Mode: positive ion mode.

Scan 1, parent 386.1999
x:88.0394, int:680, assignment:C3H6NO2+
x:91.0544, int:874, assignment:C7H7+
x:103.0213, int:999, assignment:C4H7OS+
x:105.0700, int:617, assignment:C8H9+
x:119.0857, int:545, assignment:C9H11+
x:131.0857, int:679, assignment:C10H11+
x:133.1012, int:415, assignment:C10H13+
x:145.1013, int:794, assignment:C11H13+
x:368.1890, int:414, assignment:C19H30NO4S+ (loss of H2O)
x:386.1993, int:440, assignment:C19H32NO5S+ precursor
Assignment: Best ion formula, uncertain: C19H32NO5S+. Confidence 0.79. tR 6.6 min.

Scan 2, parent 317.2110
x:97.0648, int:412, assignment:C6H9O+
x:107.0855, int:241, assignment:C8H11+
x:121.1013, int:312, assignment:C9H13+ (loss of C11H16O3)
x:145.1013, int:227, assignment:C11H13+ (loss of C9H16O3)
x:159.0806, int:223, assignment:C11H11O+ (loss of C9H18O2)
x:167.1069, int:232, assignment:C10H15O2+ (loss of C10H14O)
x:243.1376, int:879, assignment:C16H19O2+ (loss of C4H10O)
x:285.1238, int:270
x:299.2000, int:491, assignment:C20H27O2+ (loss of H2O)
x:317.2119, int:999, assignment:C20H29O3+ precursor
Assignment: The ion is C20H29O3+. Confidence 1.00. tR 6.6 min.

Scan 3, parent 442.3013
x:87.0443, int:240, assignment:C4H7O2+
x:89.0598, int:466, assignment:C4H9O2+
x:101.0601, int:134, assignment:C5H9O2+
x:117.0547, int:585, assignment:C5H9O3+
x:117.0910, int:120, assignment:C6H13O2+
x:131.0704, int:89, assignment:C6H11O3+
x:133.0861, int:325, assignment:C6H13O3+
x:169.1225, int:999, assignment:C10H17O2+
x:177.1123, int:124, assignment:C8H17O4+
x:407.2637, int:40, assignment:C20H39O8+ (loss of H2O + NH3)
Assignment: Likely formula C20H40O9 ([M+NH4]+, ion C20H44NO9+). Confidence 0.97. tR 6.7 min.

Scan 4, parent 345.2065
x:137.0598, int:158, assignment:C8H9O2+
x:149.0599, int:127, assignment:C9H9O2+ (loss of C12H20O2)
x:159.1170, int:74, assignment:C12H15+ (loss of C9H14O4)
x:187.1120, int:74, assignment:C13H15O+ (loss of C8H14O3)
x:205.1227, int:77, assignment:C13H17O2+ (loss of C8H12O2)
x:253.1588, int:71, assignment:C18H21O+ (loss of C3H8O3)
x:257.1172, int:129, assignment:C16H17O3+ (loss of C5H12O)
x:289.1432, int:67, assignment:C17H21O4+ (loss of C4H8)
x:327.1946, int:57, assignment:C21H27O3+ (loss of H2O)
x:345.2060, int:999, assignment:C21H29O4+ precursor
Assignment: The ion is C21H29O4+. Confidence 1.00. tR 6.7 min.

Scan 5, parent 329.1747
x:149.0600, int:142, assignment:C9H9O2+ (loss of C11H16O2)
x:150.0917, int:83
x:159.1171, int:223, assignment:C12H15+ (loss of C8H10O4)
x:198.1489, int:97
x:203.1064, int:121, assignment:C13H15O2+ (loss of C7H10O2)
x:243.1009, int:83, assignment:C15H15O3+ (loss of C5H10O)
x:269.1537, int:578, assignment:C18H21O2+ (loss of C2H4O2)
x:273.1120, int:376, assignment:C16H17O4+ (loss of C4H8)
x:311.1629, int:184
x:329.1759, int:999, assignment:C20H25O4+ precursor
Assignment: The ion is C20H25O4+. Confidence 1.00. tR 6.7 min.

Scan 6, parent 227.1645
x:100.1121, int:249
x:107.0856, int:152, assignment:C8H11+ (loss of C5H12O3)
x:109.1013, int:999, assignment:C8H13+ (loss of C5H10O3)
x:121.1013, int:239, assignment:C9H13+ (loss of C4H10O3)
x:123.0805, int:258, assignment:C8H11O+ (loss of C5H12O2)
x:127.1118, int:165, assignment:C8H15O+ (loss of C5H8O2)
x:133.1014, int:160, assignment:C10H13+ (loss of C3H10O3)
x:149.1328, int:208, assignment:C11H17+ (loss of C2H6O3)
x:169.0862, int:146, assignment:C9H13O3+ (loss of C4H10)
x:191.1435, int:131, assignment:C13H19O+ (loss of 2 H2O)
Assignment: The ion is C13H23O3+. Confidence 0.97. tR 6.7 min.

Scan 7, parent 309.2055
x:151.0755, int:485, assignment:C9H11O2+ (loss of C9H18O2)
x:177.0911, int:366, assignment:C11H13O2+ (loss of C7H16O2)
x:189.1275, int:281, assignment:C13H17O+ (loss of C5H12O3)
x:207.1381, int:425, assignment:C13H19O2+ (loss of C5H10O2)
x:215.1434, int:147, assignment:C15H19O+ (loss of C3H10O3)
x:233.1537, int:154, assignment:C15H21O2+ (loss of C3H8O2)
x:235.1330, int:257, assignment:C14H19O3+ (loss of C4H10O)
x:251.1642, int:117, assignment:C15H23O3+ (loss of C3H6O)
x:291.1952, int:370, assignment:C18H27O3+ (loss of H2O)
x:309.2050, int:999, assignment:C18H29O4+ precursor
Assignment: Best ion formula, uncertain: C18H29O4+. This ion alone may not settle the call. Confidence 0.86. tR 6.7 min.

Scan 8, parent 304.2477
x:88.0758, int:461, assignment:C4H10NO+
x:106.0863, int:999, assignment:C4H12NO2+ (loss of C12H22O2)
x:163.1481, int:24, assignment:C12H19+ (loss of C4H15NO4)
x:225.1851, int:90
x:268.2269, int:32, assignment:C16H30NO2+ (loss of 2 H2O)
x:286.2373, int:438, assignment:C16H32NO3+ (loss of H2O)
x:304.2478, int:30, assignment:C16H34NO4+ precursor
Assignment: Level 3: related to the [M+H]+ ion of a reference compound, O=C(CCCCCCCCCO)N(CCO)CCO, with +C2H4 (+28.0313 Da). Ion C16H34NO4+, neutral C16H33NO4. The scaffold is a hypothesis. tR 6.7 min.

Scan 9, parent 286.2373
x:81.0701, int:45, assignment:C6H9+
x:88.0758, int:578, assignment:C4H10NO+ (loss of C12H22O2)
x:97.0649, int:63, assignment:C6H9O+ (loss of C10H23NO2)
x:106.0864, int:999, assignment:C4H12NO2+ (loss of C12H20O)
x:121.1011, int:75, assignment:C9H13+ (loss of C7H19NO3)
x:123.0805, int:336, assignment:C8H11O+ (loss of C8H21NO2)
x:181.1224, int:70
x:225.1853, int:140, assignment:C14H25O2+ (loss of C2H7NO)
x:241.1436, int:184
x:286.2376, int:241, assignment:C16H32NO3+ precursor
Assignment: The ion is C16H32NO3+. Confidence 1.00. Possibly an in-source product of scan 8. tR 6.7 min.

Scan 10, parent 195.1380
x:107.0856, int:540, assignment:C8H11+ (loss of C4H8O2)
x:119.0857, int:261, assignment:C9H11+ (loss of C3H8O2)
x:121.1013, int:902, assignment:C9H13+ (loss of C3H6O2)
x:135.0805, int:275, assignment:C9H11O+ (loss of C3H8O)
x:135.1168, int:394, assignment:C10H15+ (loss of C2H4O2)
x:137.0962, int:999, assignment:C9H13O+ (loss of C3H6O)
x:149.1325, int:286, assignment:C11H17+ (loss of CH2O2)
x:153.0912, int:485, assignment:C9H13O2+ (loss of C3H6)
x:177.1278, int:446, assignment:C12H17O+ (loss of H2O)
x:195.1384, int:511, assignment:C12H19O2+ precursor
Assignment: The ion is C12H19O2+. Confidence 1.00. tR 6.8 min.

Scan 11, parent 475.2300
x:235.0942, int:193, assignment:C11H16NaO4+
x:275.1246, int:79, assignment:C14H20NaO4+
x:415.1523, int:15
x:415.2093, int:722, assignment:C22H32NaO6+ (loss of C2H4O2)
x:475.2304, int:999, assignment:C24H36NaO8+ precursor
Assignment: Likely formula C24H36O8 ([M+Na]+, ion C24H36NaO8+). Confidence 0.98. tR 6.8 min.
Chance of each structure for C24H36O8 [M+Na]+: Botcinin J, CCCCCCC(=O)C=CC(=O)OC1C(C)OC2(C)C(OC(C)=O)C(C)C(=O)OC2C1C 0.06; Forskolin J, C=CC1(C)CC(=O)C2(O)C(C)(O1)C(OC(C)=O)C(OC(C)=O)C1C(C)(C)CCC(O)C12C 0.04; not listed 0.90

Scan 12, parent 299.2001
x:107.0857, int:350, assignment:C8H11+ (loss of C12H16O2)
x:111.0441, int:307, assignment:C6H7O2+ (loss of C14H20)
x:113.0598, int:326, assignment:C6H9O2+ (loss of C14H18)
x:121.1014, int:326, assignment:C9H13+ (loss of C11H14O2)
x:147.0807, int:662, assignment:C10H11O+ (loss of C10H16O)
x:173.0964, int:346, assignment:C12H13O+ (loss of C8H14O)
x:175.1122, int:440, assignment:C12H15O+ (loss of C8H12O)
x:241.1590, int:366, assignment:C17H21O+ (loss of C3H6O)
x:243.1382, int:999, assignment:C16H19O2+ (loss of C4H8)
x:299.2007, int:758, assignment:C20H27O2+ precursor
Assignment: Best ion formula, uncertain: C20H27O2+. Confidence 0.78. tR 6.8 min.

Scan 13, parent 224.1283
x:121.0886, int:30
x:122.0965, int:87, assignment:C8H12N+ (loss of C4H6O3)
x:136.1121, int:46, assignment:C9H14N+ (loss of C3H4O3)
x:146.0965, int:59, assignment:C10H12N+ (loss of C2H6O3)
x:164.1072, int:736, assignment:C10H14NO+ (loss of C2H4O2)
x:166.0864, int:524, assignment:C9H12NO2+ (loss of C3H6O)
x:181.1098, int:694, assignment:C10H15NO2+•
x:182.1178, int:43, assignment:C10H16NO2+ (loss of C2H2O)
x:192.1020, int:999, assignment:C11H14NO2+ (loss of CH4O)
x:224.1285, int:205, assignment:C12H18NO3+ precursor
Assignment: The ion is C12H18NO3+. Confidence 1.00. tR 6.8 min.

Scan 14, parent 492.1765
x:134.0600, int:65, assignment:C8H8NO+
x:136.0759, int:164, assignment:C8H10NO+
x:160.0395, int:143, assignment:C9H6NO2+
x:162.0552, int:337, assignment:C9H8NO2+
x:178.0502, int:999, assignment:C9H8NO3+
x:313.1181, int:226, assignment:C17H17N2O4+ (loss of C9H9NO3)
x:315.1339, int:75, assignment:C17H19N2O4+ (loss of C9H7NO3)
x:331.1287, int:61, assignment:C17H19N2O5+ (loss of C9H7NO2)
x:474.1639, int:77
x:492.1776, int:61, assignment:C26H26N3O7+ precursor
Assignment: The ion is C26H26N3O7+. Confidence 0.98. tR 6.8 min.

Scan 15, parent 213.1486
x:107.0858, int:172, assignment:C8H11+ (loss of C4H10O3)
x:109.1013, int:419, assignment:C8H13+ (loss of C4H8O3)
x:111.0805, int:185, assignment:C7H11O+ (loss of C5H10O2)
x:119.0856, int:183, assignment:C9H11+ (loss of C3H10O3)
x:121.1012, int:671
x:135.1169, int:164, assignment:C10H15+ (loss of C2H6O3)
x:137.0962, int:999, assignment:C9H13O+ (loss of C3H8O2)
x:149.1327, int:433
x:177.1275, int:494, assignment:C12H17O+ (loss of 2 H2O)
x:195.1383, int:673, assignment:C12H19O2+ (loss of H2O)
Assignment: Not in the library, but it fragments like gamma-Decalactone (CCCCCCC1CCC(=O)O1) offset by +42.0106 = +C2H2O. Formula C12H20O3, [M+H]+. Treat the relationship as a lead only. tR 6.8 min.

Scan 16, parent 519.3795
x:79.0541, int:6, assignment:C6H7+
x:140.1073, int:7, assignment:C8H14NO+
x:246.2215, int:96, assignment:C17H28N+
x:249.0555, int:9
x:264.2321, int:145, assignment:C17H30NO+
x:442.3324, int:70, assignment:C28H44NO3+ (loss of C2H7NO2)
x:460.3444, int:8, assignment:C28H46NO4+ (loss of C2H5NO)
x:483.3554, int:8
x:501.3683, int:115, assignment:C30H49N2O4+ (loss of H2O)
x:519.3800, int:999, assignment:C30H51N2O5+ precursor
Assignment: The ion is C30H51N2O5+. Confidence 1.00. tR 6.9 min.

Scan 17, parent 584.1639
x:105.0102, int:174, assignment:C2H2FN2O2+
x:124.0757, int:214, assignment:C7H10NO+
x:142.0867, int:337, assignment:C7H12NO2+
x:196.1344, int:93
x:444.1378, int:94
x:462.1518, int:299
x:504.2951, int:162
x:548.1435, int:95, assignment:C30H17F3N7O+ (loss of 2 H2O)
x:566.1539, int:999, assignment:C30H19F3N7O2+ (loss of H2O)
x:584.1569, int:407
Assignment: Formula C30H20F3N7O3 ([M+H]+), rings plus double bonds: 23. No structure assigned. tR 6.9 min.

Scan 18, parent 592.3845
x:122.0965, int:68, assignment:C8H12N+
x:140.1070, int:714, assignment:C8H14NO+
x:514.3522, int:17
x:532.3635, int:45, assignment:C31H50NO6+ (loss of C2H4O2)
x:556.3643, int:16
x:574.3743, int:111, assignment:C33H52NO7+ (loss of H2O)
x:592.3851, int:999, assignment:C33H54NO8+ precursor
Assignment: The ion is C33H54NO8+. Confidence 0.91. tR 7.0 min.

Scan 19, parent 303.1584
x:149.0599, int:60, assignment:C9H9O2+ (loss of C9H14O2)
x:191.0706, int:69, assignment:C11H11O3+ (loss of C7H12O)
x:205.0861, int:299, assignment:C12H13O3+ (loss of C6H10O)
x:219.1019, int:243, assignment:C13H15O3+ (loss of C5H8O)
x:233.1176, int:59, assignment:C14H17O3+ (loss of C4H6O)
x:243.1377, int:26, assignment:C16H19O2+ (loss of C2H4O2)
x:245.1173, int:29, assignment:C15H17O3+ (loss of C3H6O)
x:261.1485, int:194, assignment:C16H21O3+ (loss of C2H2O)
x:285.1485, int:65, assignment:C18H21O3+ (loss of H2O)
x:303.1585, int:999, assignment:C18H23O4+ precursor
Assignment: Best ion formula, uncertain: C18H23O4+. Confidence 0.77. tR 7.0 min.

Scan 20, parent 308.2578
x:87.0444, int:158, assignment:C4H7O2+
x:98.0599, int:176, assignment:C5H8NO+
x:104.0707, int:538, assignment:C4H10NO2+
x:116.0707, int:400, assignment:C5H10NO2+ (loss of C14H24)
x:170.1180, int:388, assignment:C9H16NO2+ (loss of C10H18)
x:172.1335, int:393, assignment:C9H18NO2+ (loss of C10H16)
x:184.1330, int:196, assignment:C10H18NO2+ (loss of C9H16)
x:238.1803, int:368, assignment:C14H24NO2+ (loss of C5H10)
x:240.1960, int:917, assignment:C14H26NO2+ (loss of C5H8)
x:308.2580, int:999, assignment:C19H34NO2+ precursor
Assignment: The ion is C19H34NO2+. Confidence 1.00. tR 7.0 min.

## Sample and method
Organism or sample type: Pseudo-nitzschia hasleana
Mass spectrometer: Q-Exactive
Extract: filtered (DOM)
Material: culture dissolved organic matter
Project: Pseudonitzschia Metabolomes
Repository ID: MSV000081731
